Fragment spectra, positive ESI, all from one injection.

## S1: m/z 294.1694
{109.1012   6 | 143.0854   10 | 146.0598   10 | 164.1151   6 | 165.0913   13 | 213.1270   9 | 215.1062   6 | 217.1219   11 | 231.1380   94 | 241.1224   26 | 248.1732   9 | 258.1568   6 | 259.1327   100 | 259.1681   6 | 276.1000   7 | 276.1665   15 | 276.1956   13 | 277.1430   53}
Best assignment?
C16H24NO4+; most likely C16H20O4 as [M+NH4]+. No structure assigned. Confidence 0.90. Elutes at 16.9 min.
Candidates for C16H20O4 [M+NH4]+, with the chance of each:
  0.10 CC1=C(C)C(=O)C(CCC2(C)CCC(=O)O2)=C(C)C1=O
  0.90 none of these
Fragment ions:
  m/z 109.1012 C8H13+
  m/z 143.0854 C11H11+
  m/z 165.0913 C10H13O2+
  m/z 213.1270 C15H17O+ loss of CH7NO3
  m/z 215.1062 C14H15O2+ loss of C2H9NO2
  m/z 217.1219 C14H17O2+ loss of C2H7NO2
  m/z 231.1380 C15H19O2+ loss of CH5NO2
  m/z 241.1224 C16H17O2+ loss of 2 H2O + NH3
  m/z 259.1327 C16H19O3+ loss of H2O + NH3
  m/z 277.1430 C16H21O4+ loss of NH3

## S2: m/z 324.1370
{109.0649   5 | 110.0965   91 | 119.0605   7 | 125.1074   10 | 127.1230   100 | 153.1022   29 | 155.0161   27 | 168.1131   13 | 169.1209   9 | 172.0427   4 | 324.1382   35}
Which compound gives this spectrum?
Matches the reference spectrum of Gliclazide. Formula C15H21N3O3S, ion [M+H]+, structure Cc1ccc(S(=O)(=O)NC(=O)NN2CC3CCCC3C2)cc1. Class: Benzenoids / Benzene and substituted derivatives. Elutes at 16.8 min.
Fragment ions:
  m/z 109.0649 C7H9O+
  m/z 110.0965 C7H12N+
  m/z 119.0605 C7H7N2+
  m/z 125.1074 C7H13N2+
  m/z 127.1230 C7H15N2+
  m/z 153.1022 C8H13N2O+
  m/z 155.0161 C7H7O2S+
  m/z 168.1131 C8H14N3O+
  m/z 172.0427 C7H10NO2S+
  m/z 324.1382 C15H22N3O3S+ (precursor)

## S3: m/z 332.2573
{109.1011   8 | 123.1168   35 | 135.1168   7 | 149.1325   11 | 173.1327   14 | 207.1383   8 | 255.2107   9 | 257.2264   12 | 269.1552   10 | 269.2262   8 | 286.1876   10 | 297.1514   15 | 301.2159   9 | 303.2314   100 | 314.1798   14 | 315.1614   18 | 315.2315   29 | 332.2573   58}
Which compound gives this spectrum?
Ion formula C21H34NO2+; adduct and structure open. Confidence 0.98. Elutes at 16.7 min.
Fragment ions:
  m/z 109.1011 C8H13+
  m/z 123.1168 C9H15+
  m/z 135.1168 C10H15+
  m/z 149.1325 C11H17+
  m/z 173.1327 C13H17+
  m/z 207.1383 C13H19O2+
  m/z 255.2107 C19H27+ loss of C2H7NO2
  m/z 257.2264 C19H29+ loss of C2H5NO2
  m/z 269.2262 C20H29+ loss of CH5NO2
  m/z 301.2159 C20H29O2+ loss of CH5N
  m/z 303.2314 C20H31O2+ loss of CH3N
  m/z 315.2315 C21H31O2+ loss of NH3
  m/z 332.2573 C21H34NO2+ (precursor)

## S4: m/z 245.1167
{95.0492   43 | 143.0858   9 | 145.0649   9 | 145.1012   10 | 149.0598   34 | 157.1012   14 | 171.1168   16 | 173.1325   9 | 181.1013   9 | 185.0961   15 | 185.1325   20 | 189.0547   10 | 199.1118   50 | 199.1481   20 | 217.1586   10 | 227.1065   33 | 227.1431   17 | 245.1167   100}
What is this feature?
Ion formula C15H17O3+; adduct and structure open. Confidence 1.00. Elutes at 17.1 min.
Fragment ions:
  m/z 95.0492 C6H7O+
  m/z 143.0858 C11H11+
  m/z 145.0649 C10H9O+
  m/z 145.1012 C11H13+
  m/z 149.0598 C9H9O2+ loss of C6H8O
  m/z 157.1012 C12H13+ loss of C3H4O3
  m/z 171.1168 C13H15+ loss of C2H2O3
  m/z 173.1325 C13H17+ loss of C2O3
  m/z 181.1013 C14H13+ loss of CH2O2 + H2O
  m/z 185.0961 C13H13O+ loss of C2H4O2
  m/z 189.0547 C11H9O3+ loss of C4H8
  m/z 199.1118 C14H15O+ loss of CH2O2
  m/z 227.1065 C15H15O2+ loss of H2O
  m/z 245.1167 C15H17O3+ (precursor)

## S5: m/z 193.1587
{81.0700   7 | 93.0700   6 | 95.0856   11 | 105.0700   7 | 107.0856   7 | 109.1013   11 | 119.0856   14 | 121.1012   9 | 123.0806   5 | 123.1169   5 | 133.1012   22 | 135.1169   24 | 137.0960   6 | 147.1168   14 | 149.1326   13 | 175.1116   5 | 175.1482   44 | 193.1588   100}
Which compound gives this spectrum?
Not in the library, but it fragments like b-Caryophyllene oxide (C=C1CCC2OC2(C)CCC2C1CC2(C)C) offset by -28.0313 = -C2H4. Likely C13H20O, observed as [M+H]+. Treat the relationship as a lead only. Elutes at 18.2 min.
Fragment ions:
  m/z 81.0700 C6H9+
  m/z 93.0700 C7H9+
  m/z 95.0856 C7H11+ loss of C6H10O
  m/z 105.0700 C8H9+ loss of C5H12O
  m/z 107.0856 C8H11+ loss of C5H10O
  m/z 109.1013 C8H13+ loss of C5H8O
  m/z 119.0856 C9H11+ loss of C4H10O
  m/z 121.1012 C9H13+ loss of C4H8O
  m/z 123.0806 C8H11O+ loss of C5H10
  m/z 123.1169 C9H15+ loss of C4H6O
  m/z 133.1012 C10H13+ loss of C3H8O
  m/z 135.1169 C10H15+ loss of C3H6O
  m/z 137.0960 C9H13O+ loss of C4H8
  m/z 147.1168 C11H15+ loss of C2H6O
  m/z 149.1326 C11H17+ loss of C2H4O
  m/z 175.1482 C13H19+ loss of H2O
  m/z 193.1588 C13H21O+ (precursor)

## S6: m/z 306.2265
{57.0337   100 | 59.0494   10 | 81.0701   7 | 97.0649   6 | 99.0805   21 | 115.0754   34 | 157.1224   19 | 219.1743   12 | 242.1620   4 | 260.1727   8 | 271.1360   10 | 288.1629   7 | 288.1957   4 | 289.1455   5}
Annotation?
C15H32NO5+; most likely C15H28O5 as [M+NH4]+. No structure assigned. Confidence 0.94. Elutes at 16.4 min.
Fragment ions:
  m/z 57.0337 C3H5O+
  m/z 59.0494 C3H7O+
  m/z 81.0701 C6H9+
  m/z 97.0649 C6H9O+
  m/z 99.0805 C6H11O+
  m/z 115.0754 C6H11O2+
  m/z 157.1224 C9H17O2+

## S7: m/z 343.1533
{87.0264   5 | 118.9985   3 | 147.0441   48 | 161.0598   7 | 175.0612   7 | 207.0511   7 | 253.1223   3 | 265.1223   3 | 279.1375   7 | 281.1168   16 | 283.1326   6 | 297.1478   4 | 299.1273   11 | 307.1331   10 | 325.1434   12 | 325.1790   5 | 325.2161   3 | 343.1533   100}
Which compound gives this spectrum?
Ion formula C20H23O5+; adduct and structure open. Confidence 1.00. Elutes at 15.8 min.
Fragment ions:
  m/z 118.9985 C3H3O5+
  m/z 147.0441 C9H7O2+
  m/z 161.0598 C10H9O2+
  m/z 175.0612 C7H11O5+
  m/z 253.1223 C17H17O2+ loss of C3H6O3
  m/z 265.1223 C18H17O2+ loss of C2H6O3
  m/z 279.1375 C19H19O2+ loss of CH2O2 + H2O
  m/z 281.1168 C18H17O3+ loss of C2H6O2
  m/z 283.1326 C18H19O3+ loss of C2H4O2
  m/z 297.1478 C19H21O3+ loss of CH2O2
  m/z 299.1273 C18H19O4+ loss of C2H4O
  m/z 307.1331 C20H19O3+ loss of 2 H2O
  m/z 325.1434 C20H21O4+ loss of H2O
  m/z 343.1533 C20H23O5+ (precursor)

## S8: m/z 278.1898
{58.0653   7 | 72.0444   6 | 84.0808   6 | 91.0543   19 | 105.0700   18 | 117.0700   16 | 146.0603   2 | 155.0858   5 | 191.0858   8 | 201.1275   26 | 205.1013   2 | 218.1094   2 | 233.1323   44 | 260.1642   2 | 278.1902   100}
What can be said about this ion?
Ion formula C20H24N+; adduct and structure open. Class: Dibenzocycloheptenes. Confidence 1.00. Elutes at 16.0 min.
Fragment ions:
  m/z 58.0653 C3H8N+
  m/z 84.0808 C5H10N+
  m/z 91.0543 C7H7+
  m/z 105.0700 C8H9+
  m/z 117.0700 C9H9+
  m/z 155.0858 C12H11+
  m/z 191.0858 C15H11+ loss of C5H13N
  m/z 205.1013 C16H13+ loss of C4H11N
  m/z 233.1323 C18H17+ loss of C2H7N
  m/z 278.1902 C20H24N+ (precursor)

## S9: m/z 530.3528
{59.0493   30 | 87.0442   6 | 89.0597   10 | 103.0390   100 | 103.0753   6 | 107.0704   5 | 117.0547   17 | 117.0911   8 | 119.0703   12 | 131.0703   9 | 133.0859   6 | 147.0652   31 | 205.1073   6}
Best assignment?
C24H52NO11+; most likely C24H48O11 as [M+NH4]+. No structure assigned. Class: Carboxylic acids and derivatives. Confidence 0.97. Elutes at 16.5 min.
Candidates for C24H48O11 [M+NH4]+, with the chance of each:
  0.18 CCOCCOCCOCCOCCOCCOCCOCCOCCOCC(=O)OC(C)(C)C
  0.03 COCCOCCOCCOCCOCCOCCOCCOCCOCCC(=O)OC(C)(C)C
  0.79 none of these
Fragment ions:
  m/z 59.0493 C3H7O+
  m/z 87.0442 C4H7O2+
  m/z 89.0597 C4H9O2+
  m/z 103.0390 C4H7O3+
  m/z 103.0753 C5H11O2+
  m/z 107.0704 C4H11O3+
  m/z 117.0547 C5H9O3+
  m/z 117.0911 C6H13O2+
  m/z 119.0703 C5H11O3+
  m/z 131.0703 C6H11O3+
  m/z 133.0859 C6H13O3+
  m/z 147.0652 C6H11O4+
  m/z 205.1073 C9H17O5+

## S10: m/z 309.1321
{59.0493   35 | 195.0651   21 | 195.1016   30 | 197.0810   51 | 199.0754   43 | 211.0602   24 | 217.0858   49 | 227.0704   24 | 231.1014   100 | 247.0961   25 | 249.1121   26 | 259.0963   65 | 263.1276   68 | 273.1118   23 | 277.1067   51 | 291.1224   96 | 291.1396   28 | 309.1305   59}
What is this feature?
C16H21O6+; most likely C16H20O6 as [M+H]+. No structure assigned. Confidence 0.89. Elutes at 16.7 min.
Fragment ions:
  m/z 59.0493 C3H7O+
  m/z 195.0651 C10H11O4+
  m/z 195.1016 C11H15O3+
  m/z 197.0810 C10H13O4+
  m/z 199.0754 C13H11O2+
  m/z 211.0602 C10H11O5+ loss of C6H10O
  m/z 217.0858 C13H13O3+ loss of C3H8O3
  m/z 227.0704 C14H11O3+ loss of C2H10O3
  m/z 231.1014 C14H15O3+ loss of C2H6O3
  m/z 247.0961 C14H15O4+ loss of C2H6O2
  m/z 249.1121 C14H17O4+ loss of C2H4O2
  m/z 259.0963 C15H15O4+ loss of CH6O2
  m/z 263.1276 C15H19O4+ loss of CH2O2
  m/z 273.1118 C16H17O4+ loss of 2 H2O
  m/z 277.1067 C15H17O5+ loss of CH4O
  m/z 291.1224 C16H19O5+ loss of H2O
  m/z 309.1305 C16H21O6+ (precursor)

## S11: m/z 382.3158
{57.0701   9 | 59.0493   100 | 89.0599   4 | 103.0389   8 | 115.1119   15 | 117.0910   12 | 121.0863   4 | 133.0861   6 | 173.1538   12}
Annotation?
C19H44NO6+; most likely C19H40O6 as [M+NH4]+. No structure assigned. Class: Organooxygen compounds. Confidence 0.95. Elutes at 18.7 min.
Candidates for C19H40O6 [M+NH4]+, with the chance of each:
  0.21 5,8,11,14-tetramethyl-4,7,10,13,16-pentaoxaicosan-2-ol, CCCCOCC(C)OCC(C)OCC(C)OCC(C)OCC(C)O
  0.10 CCCCOC(C)COC(C)COC(C)COC(C)COC(C)CO
  0.06 CC(C)COC(C)COC(C)COC(C)COC(C)COC(C)CO
  0.63 none of these
Fragment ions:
  m/z 57.0701 C4H9+
  m/z 59.0493 C3H7O+
  m/z 89.0599 C4H9O2+
  m/z 103.0389 C4H7O3+
  m/z 115.1119 C7H15O+
  m/z 117.0910 C6H13O2+
  m/z 121.0863 C5H13O3+
  m/z 133.0861 C6H13O3+
  m/z 173.1538 C10H21O2+

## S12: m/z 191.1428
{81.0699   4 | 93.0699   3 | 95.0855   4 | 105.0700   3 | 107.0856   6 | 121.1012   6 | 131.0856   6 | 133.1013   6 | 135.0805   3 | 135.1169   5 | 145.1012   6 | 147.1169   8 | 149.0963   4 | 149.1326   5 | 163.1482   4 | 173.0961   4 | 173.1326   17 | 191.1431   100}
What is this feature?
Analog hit: Dihydrojasmonic Acid | CCCCCC1C(=O)CCC1CC(=O)O | [M+H-2H2O]+ | delta +14.0157 | +CH2. That gives C13H19O+. Reads as one more CH2 (methylated form or homolog). Treat the relationship as a lead only. Elutes at 17.6 min.
Fragment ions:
  m/z 81.0699 C6H9+
  m/z 93.0699 C7H9+ loss of C6H10O
  m/z 95.0855 C7H11+ loss of C6H8O
  m/z 105.0700 C8H9+ loss of C5H10O
  m/z 107.0856 C8H11+ loss of C5H8O
  m/z 121.1012 C9H13+ loss of C4H6O
  m/z 131.0856 C10H11+ loss of C3H8O
  m/z 133.1013 C10H13+ loss of C3H6O
  m/z 135.0805 C9H11O+ loss of C4H8
  m/z 135.1169 C10H15+ loss of C3H4O
  m/z 145.1012 C11H13+ loss of C2H6O
  m/z 147.1169 C11H15+ loss of C2H4O
  m/z 149.0963 C10H13O+ loss of C3H6
  m/z 149.1326 C11H17+ loss of C2H2O
  m/z 163.1482 C12H19+ loss of CO
  m/z 173.1326 C13H17+ loss of H2O
  m/z 191.1431 C13H19O+ (precursor)

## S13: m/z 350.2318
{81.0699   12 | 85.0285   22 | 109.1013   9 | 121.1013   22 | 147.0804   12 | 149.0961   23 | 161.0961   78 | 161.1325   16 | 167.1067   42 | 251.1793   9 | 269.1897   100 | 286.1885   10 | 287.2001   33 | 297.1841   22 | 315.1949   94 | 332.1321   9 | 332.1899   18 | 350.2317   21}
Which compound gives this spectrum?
C20H32NO4+; most likely C20H28O4 as [M+NH4]+. No structure assigned. Confidence 0.98. Elutes at 16.4 min.
Candidates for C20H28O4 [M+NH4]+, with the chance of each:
  0.22 CC(C)(O)c1ccc2c(c1)C(O)CC1C(C)(C(=O)O)CCCC21C
  0.19 Marrubiin, CC1CC2OC(=O)C3(C)CCCC(C)(C23)C1(O)CCc1ccoc1
  0.03 CC1CCC23OC(=O)C2(C)CCCC3(C)C1(O)CCc1ccoc1
  0.56 none of these
Fragment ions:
  m/z 81.0699 C6H9+
  m/z 85.0285 C4H5O2+
  m/z 109.1013 C8H13+
  m/z 121.1013 C9H13+
  m/z 147.0804 C10H11O+
  m/z 149.0961 C10H13O+
  m/z 161.0961 C11H13O+
  m/z 161.1325 C12H17+
  m/z 167.1067 C10H15O2+
  m/z 251.1793 C19H23+ loss of CH9NO4
  m/z 269.1897 C19H25O+ loss of CH7NO3
  m/z 287.2001 C19H27O2+ loss of CH5NO2
  m/z 297.1841 C20H25O2+ loss of 2 H2O + NH3
  m/z 315.1949 C20H27O3+ loss of H2O + NH3
  m/z 350.2317 C20H32NO4+ (precursor)

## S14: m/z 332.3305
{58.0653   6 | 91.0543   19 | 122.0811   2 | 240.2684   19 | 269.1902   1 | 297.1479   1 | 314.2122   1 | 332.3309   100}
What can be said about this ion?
Benzyl-dimethyl-tetradecylammonium, CCCCCCCCCCCCCC[N+](C)(C)Cc1ccccc1 or a close isomer (C23H42N, [M]+). Class: Benzene and substituted derivatives. Confidence 0.94. Elutes at 18.8 min.
Candidates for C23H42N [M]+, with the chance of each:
  0.94 Benzyl-dimethyl-tetradecylammonium, CCCCCCCCCCCCCC[N+](C)(C)Cc1ccccc1
  0.06 none of these
Fragment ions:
  m/z 58.0653 C3H8N+
  m/z 91.0543 C7H7+
  m/z 240.2684 C16H34N+ loss of C7H8
  m/z 332.3309 C23H42N+ (precursor)

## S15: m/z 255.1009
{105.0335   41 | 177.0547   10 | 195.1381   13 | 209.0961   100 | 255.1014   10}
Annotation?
Best structure, with high confidence: Ketoprofen, CC(C(=O)O)c1cccc(C(=O)c2ccccc2)c1 (C16H14O3, [M+H]+). Class: Benzene and substituted derivatives. Confidence 0.91. Elutes at 16.9 min.
Candidates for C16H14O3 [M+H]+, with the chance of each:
  0.91 Ketoprofen, CC(C(=O)O)c1cccc(C(=O)c2ccccc2)c1
  0.09 none of these
Fragment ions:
  m/z 105.0335 C7H5O+ benzoyl
  m/z 177.0547 C10H9O3+ loss of C6H6
  m/z 209.0961 C15H13O+ loss of CH2O2
  m/z 255.1014 C16H15O3+ (precursor)

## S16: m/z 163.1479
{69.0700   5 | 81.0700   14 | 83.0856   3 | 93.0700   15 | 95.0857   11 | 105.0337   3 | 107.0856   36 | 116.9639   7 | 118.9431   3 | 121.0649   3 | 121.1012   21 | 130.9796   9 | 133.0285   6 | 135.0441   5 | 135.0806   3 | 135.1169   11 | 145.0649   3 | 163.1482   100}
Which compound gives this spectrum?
Ion formula C12H19+; adduct and structure open. Confidence 1.00. Elutes at 18.2 min.
Fragment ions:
  m/z 69.0700 C5H9+ loss of C7H10
  m/z 81.0700 C6H9+ loss of C6H10
  m/z 83.0856 C6H11+ loss of C6H8
  m/z 93.0700 C7H9+ loss of C5H10
  m/z 95.0857 C7H11+ loss of C5H8
  m/z 107.0856 C8H11+ loss of C4H8
  m/z 121.1012 C9H13+ loss of C3H6
  m/z 135.1169 C10H15+ loss of C2H4
  m/z 163.1482 C12H19+ (precursor)

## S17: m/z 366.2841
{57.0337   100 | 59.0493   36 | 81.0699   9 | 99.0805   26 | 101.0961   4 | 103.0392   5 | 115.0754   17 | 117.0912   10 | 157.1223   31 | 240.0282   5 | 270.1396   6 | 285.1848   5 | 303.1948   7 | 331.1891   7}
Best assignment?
C18H40NO6+; most likely C18H36O6 as [M+NH4]+. No structure assigned. Confidence 0.96. Elutes at 17.5 min.
Candidates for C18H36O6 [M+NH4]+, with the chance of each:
  0.38 C=CCOCC(C)OCC(C)OCC(C)OCC(C)OCC(C)O
  0.17 C=CCOC(C)COC(C)COC(C)COC(C)COC(C)CO
  0.16 CC1COC(C)COC(C)COC(C)COC(C)COC(C)CO1
  0.29 none of these
Fragment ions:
  m/z 57.0337 C3H5O+
  m/z 59.0493 C3H7O+
  m/z 81.0699 C6H9+
  m/z 99.0805 C6H11O+
  m/z 101.0961 C6H13O+
  m/z 103.0392 C4H7O3+
  m/z 115.0754 C6H11O2+
  m/z 117.0912 C6H13O2+
  m/z 157.1223 C9H17O2+

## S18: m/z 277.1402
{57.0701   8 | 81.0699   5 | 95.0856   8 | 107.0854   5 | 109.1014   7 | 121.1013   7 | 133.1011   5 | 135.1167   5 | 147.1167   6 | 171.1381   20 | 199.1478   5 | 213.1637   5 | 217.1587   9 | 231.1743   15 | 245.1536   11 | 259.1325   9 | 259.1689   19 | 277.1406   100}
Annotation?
Ion formula C14H22NaO4+; adduct and structure open. Another ion of the same compound would help confirm this. Confidence 0.92. Elutes at 17.7 min.
Fragment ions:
  m/z 57.0701 C4H9+
  m/z 81.0699 C6H9+
  m/z 95.0856 C7H11+
  m/z 107.0854 C8H11+
  m/z 109.1014 C8H13+
  m/z 121.1013 C9H13+
  m/z 133.1011 C10H13+
  m/z 135.1167 C10H15+
  m/z 147.1167 C11H15+
  m/z 171.1381 C10H19O2+
  m/z 277.1406 C14H22NaO4+ (precursor)

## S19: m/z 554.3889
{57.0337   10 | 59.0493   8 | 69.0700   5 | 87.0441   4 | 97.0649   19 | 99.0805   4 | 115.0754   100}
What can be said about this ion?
C27H56NO10+; most likely C27H52O10 as [M+NH4]+. No structure assigned. Confidence 0.94. Elutes at 17.6 min.
Candidates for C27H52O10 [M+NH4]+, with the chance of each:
  0.11 CC(COCC1CO1)OCC(C)OCC(C)OCC(C)OCC(C)OCC(C)OCC(C)OCC1CO1
  0.89 none of these
Fragment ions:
  m/z 57.0337 C3H5O+
  m/z 59.0493 C3H7O+
  m/z 69.0700 C5H9+
  m/z 87.0441 C4H7O2+
  m/z 97.0649 C6H9O+
  m/z 99.0805 C6H11O+
  m/z 115.0754 C6H11O2+

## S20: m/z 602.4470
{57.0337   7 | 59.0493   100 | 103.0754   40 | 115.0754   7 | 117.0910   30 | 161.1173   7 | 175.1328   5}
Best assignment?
C29H64NO11+; most likely C29H60O11 as [M+NH4]+. No structure assigned. Class: Organooxygen compounds. Confidence 0.91. Elutes at 18.0 min.
Candidates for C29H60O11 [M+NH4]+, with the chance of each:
  0.13 CC(O)COC(C)COC(C)COC(C)COC(C)COC(C)COC(C)COC(C)COC(C)COCCO (in silico)
  0.09 CC(CO)OCC(C)OCC(C)OCC(C)OCC(C)OCC(C)OCC(C)OCC(C)OCC(C)OCCO (in silico)
  0.04 CCOCC(O)COC(C)COC(C)COC(C)COC(C)COC(C)COC(C)COC(C)COC(C)CO
  0.74 none of these
Fragment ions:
  m/z 57.0337 C3H5O+
  m/z 59.0493 C3H7O+
  m/z 103.0754 C5H11O2+
  m/z 115.0754 C6H11O2+
  m/z 117.0910 C6H13O2+
  m/z 161.1173 C8H17O3+
  m/z 175.1328 C9H19O3+

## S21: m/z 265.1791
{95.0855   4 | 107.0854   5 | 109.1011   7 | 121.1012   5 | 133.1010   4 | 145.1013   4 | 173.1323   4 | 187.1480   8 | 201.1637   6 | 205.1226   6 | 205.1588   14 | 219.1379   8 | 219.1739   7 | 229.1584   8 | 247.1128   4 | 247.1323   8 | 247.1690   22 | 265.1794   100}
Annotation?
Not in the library, but it fragments like parthenolide (C=C1C(=O)OC2C1CCC(C)=CCCC1(C)OC21) offset by +16.0313 = +CH4. Formula C16H24O3, [M+H]+. The link is tentative. Elutes at 16.5 min.
Fragment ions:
  m/z 95.0855 C7H11+
  m/z 107.0854 C8H11+
  m/z 109.1011 C8H13+
  m/z 121.1012 C9H13+
  m/z 133.1010 C10H13+
  m/z 145.1013 C11H13+
  m/z 173.1323 C13H17+ loss of C3H8O3
  m/z 187.1480 C14H19+ loss of C2H6O3
  m/z 201.1637 C15H21+ loss of CH2O2 + H2O
  m/z 205.1226 C13H17O2+ loss of C3H8O
  m/z 205.1588 C14H21O+ loss of C2H4O2
  m/z 219.1379 C14H19O2+ loss of C2H6O
  m/z 219.1739 C15H23O+ loss of CH2O2
  m/z 229.1584 C16H21O+ loss of 2 H2O
  m/z 247.1690 C16H23O2+ loss of H2O
  m/z 265.1794 C16H25O3+ (precursor)

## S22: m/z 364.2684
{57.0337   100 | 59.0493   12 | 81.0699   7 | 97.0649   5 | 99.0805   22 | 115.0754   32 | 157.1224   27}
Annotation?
C18H38NO6+; most likely C18H34O6 as [M+NH4]+. No structure assigned. Confidence 0.97. Elutes at 17.3 min.
Fragment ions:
  m/z 57.0337 C3H5O+
  m/z 59.0493 C3H7O+
  m/z 81.0699 C6H9+
  m/z 97.0649 C6H9O+
  m/z 99.0805 C6H11O+
  m/z 115.0754 C6H11O2+
  m/z 157.1224 C9H17O2+

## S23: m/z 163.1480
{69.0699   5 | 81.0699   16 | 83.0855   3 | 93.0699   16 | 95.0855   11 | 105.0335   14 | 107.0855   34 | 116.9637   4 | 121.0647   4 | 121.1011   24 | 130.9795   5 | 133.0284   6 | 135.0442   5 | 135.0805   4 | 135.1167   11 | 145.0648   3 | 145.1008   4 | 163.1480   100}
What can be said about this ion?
Ion formula C12H19+; adduct and structure open. Confidence 1.00. Elutes at 17.8 min.
Fragment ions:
  m/z 69.0699 C5H9+ loss of C7H10
  m/z 81.0699 C6H9+ loss of C6H10
  m/z 83.0855 C6H11+ loss of C6H8
  m/z 93.0699 C7H9+ loss of C5H10
  m/z 95.0855 C7H11+ loss of C5H8
  m/z 107.0855 C8H11+ loss of C4H8
  m/z 121.1011 C9H13+ loss of C3H6
  m/z 135.1167 C10H15+ loss of C2H4
  m/z 163.1480 C12H19+ (precursor)

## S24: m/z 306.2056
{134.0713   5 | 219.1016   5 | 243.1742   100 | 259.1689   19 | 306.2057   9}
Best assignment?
Ion formula probably C18H28NO3+. Confidence 0.76. Elutes at 18.8 min.
Fragment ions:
  m/z 219.1016 C13H15O3+ loss of C5H13N
  m/z 243.1742 C17H23O+ loss of CH5NO2
  m/z 259.1689 C17H23O2+ loss of CH5NO
  m/z 306.2057 C18H28NO3+ (precursor)

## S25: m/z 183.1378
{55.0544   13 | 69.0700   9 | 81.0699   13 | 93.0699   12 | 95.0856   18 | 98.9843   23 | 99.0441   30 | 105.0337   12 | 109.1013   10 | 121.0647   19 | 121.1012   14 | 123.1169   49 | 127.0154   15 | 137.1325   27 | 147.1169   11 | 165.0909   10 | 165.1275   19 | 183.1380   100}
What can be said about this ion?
Ion formula C11H19O2+; adduct and structure open. Confidence 1.00. Elutes at 16.5 min.
Fragment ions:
  m/z 55.0544 C4H7+
  m/z 69.0700 C5H9+
  m/z 81.0699 C6H9+
  m/z 93.0699 C7H9+ loss of C4H10O2
  m/z 95.0856 C7H11+ loss of C4H8O2
  m/z 99.0441 C5H7O2+ loss of C6H12
  m/z 109.1013 C8H13+ loss of C3H6O2
  m/z 121.0647 C8H9O+ loss of C3H10O
  m/z 121.1012 C9H13+ loss of C2H6O2
  m/z 123.1169 C9H15+ loss of C2H4O2
  m/z 137.1325 C10H17+ loss of CH2O2
  m/z 147.1169 C11H15+ loss of 2 H2O
  m/z 165.1275 C11H17O+ loss of H2O
  m/z 183.1380 C11H19O2+ (precursor)

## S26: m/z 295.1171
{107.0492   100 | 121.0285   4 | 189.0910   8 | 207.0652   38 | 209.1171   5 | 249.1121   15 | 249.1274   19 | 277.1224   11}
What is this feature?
C15H19O6+; most likely C15H18O6 as [M+H]+. No structure assigned. Confidence 0.90. Elutes at 16.0 min.
Fragment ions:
  m/z 107.0492 C7H7O+
  m/z 121.0285 C7H5O2+
  m/z 189.0910 C12H13O2+
  m/z 207.0652 C11H11O4+ loss of C4H8O2
  m/z 209.1171 C12H17O3+ loss of C3H2O3
  m/z 249.1121 C14H17O4+ loss of CH2O2

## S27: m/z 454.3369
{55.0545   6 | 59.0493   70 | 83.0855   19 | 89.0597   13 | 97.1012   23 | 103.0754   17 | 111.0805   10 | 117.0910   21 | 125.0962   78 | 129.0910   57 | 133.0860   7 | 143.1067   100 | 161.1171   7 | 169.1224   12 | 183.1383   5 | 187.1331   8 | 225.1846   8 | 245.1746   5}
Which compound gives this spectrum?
C22H48NO8+; most likely C22H44O8 as [M+NH4]+. No structure assigned. Confidence 0.94. Elutes at 18.2 min.
Fragment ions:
  m/z 55.0545 C4H7+
  m/z 59.0493 C3H7O+
  m/z 83.0855 C6H11+
  m/z 89.0597 C4H9O2+
  m/z 97.1012 C7H13+
  m/z 103.0754 C5H11O2+
  m/z 111.0805 C7H11O+
  m/z 117.0910 C6H13O2+
  m/z 125.0962 C8H13O+
  m/z 129.0910 C7H13O2+
  m/z 133.0860 C6H13O3+
  m/z 143.1067 C8H15O2+
  m/z 161.1171 C8H17O3+
  m/z 169.1224 C10H17O2+
  m/z 183.1383 C11H19O2+
  m/z 187.1331 C10H19O3+
  m/z 225.1846 C14H25O2+
  m/z 245.1746 C13H25O4+

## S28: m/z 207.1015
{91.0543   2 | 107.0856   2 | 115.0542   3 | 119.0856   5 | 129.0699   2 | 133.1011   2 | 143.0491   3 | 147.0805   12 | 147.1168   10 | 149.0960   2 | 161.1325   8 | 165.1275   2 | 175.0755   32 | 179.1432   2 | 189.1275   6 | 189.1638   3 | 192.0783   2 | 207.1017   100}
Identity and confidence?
Ion formula C12H15O3+; adduct and structure open. Confidence 1.00. Elutes at 17.1 min.
Fragment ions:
  m/z 91.0543 C7H7+
  m/z 107.0856 C8H11+
  m/z 115.0542 C9H7+ loss of C3H8O3
  m/z 119.0856 C9H11+ loss of C3H4O3
  m/z 129.0699 C10H9+ loss of C2H6O3
  m/z 133.1011 C10H13+ loss of C2H2O3
  m/z 143.0491 C10H7O+ loss of C2H8O2
  m/z 147.0805 C10H11O+ loss of C2H4O2
  m/z 149.0960 C10H13O+ loss of C2H2O2
  m/z 175.0755 C11H11O2+ loss of CH4O
  m/z 207.1017 C12H15O3+ (precursor)

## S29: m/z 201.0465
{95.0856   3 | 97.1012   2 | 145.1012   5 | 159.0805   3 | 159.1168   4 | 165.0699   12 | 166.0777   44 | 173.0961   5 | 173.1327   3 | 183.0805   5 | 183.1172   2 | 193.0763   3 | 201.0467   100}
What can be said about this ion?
Ion formula C13H10Cl+; adduct and structure open. Class: Benzene and substituted derivatives. Confidence 0.97. Elutes at 16.5 min.
Fragment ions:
  m/z 165.0699 C13H9+ loss of HCl
  m/z 166.0777 C13H10+•
  m/z 201.0467 C13H10Cl+ (precursor)

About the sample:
Instrument: Q Exactive HF
Preparation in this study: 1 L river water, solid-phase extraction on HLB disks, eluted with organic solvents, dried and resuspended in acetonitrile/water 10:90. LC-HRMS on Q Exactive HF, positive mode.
Material: river surface water
Extract: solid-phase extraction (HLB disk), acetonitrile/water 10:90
Setting: river, Luxembourg monitoring
Method: LC-HRMS Q Exactive HF, positive mode
Data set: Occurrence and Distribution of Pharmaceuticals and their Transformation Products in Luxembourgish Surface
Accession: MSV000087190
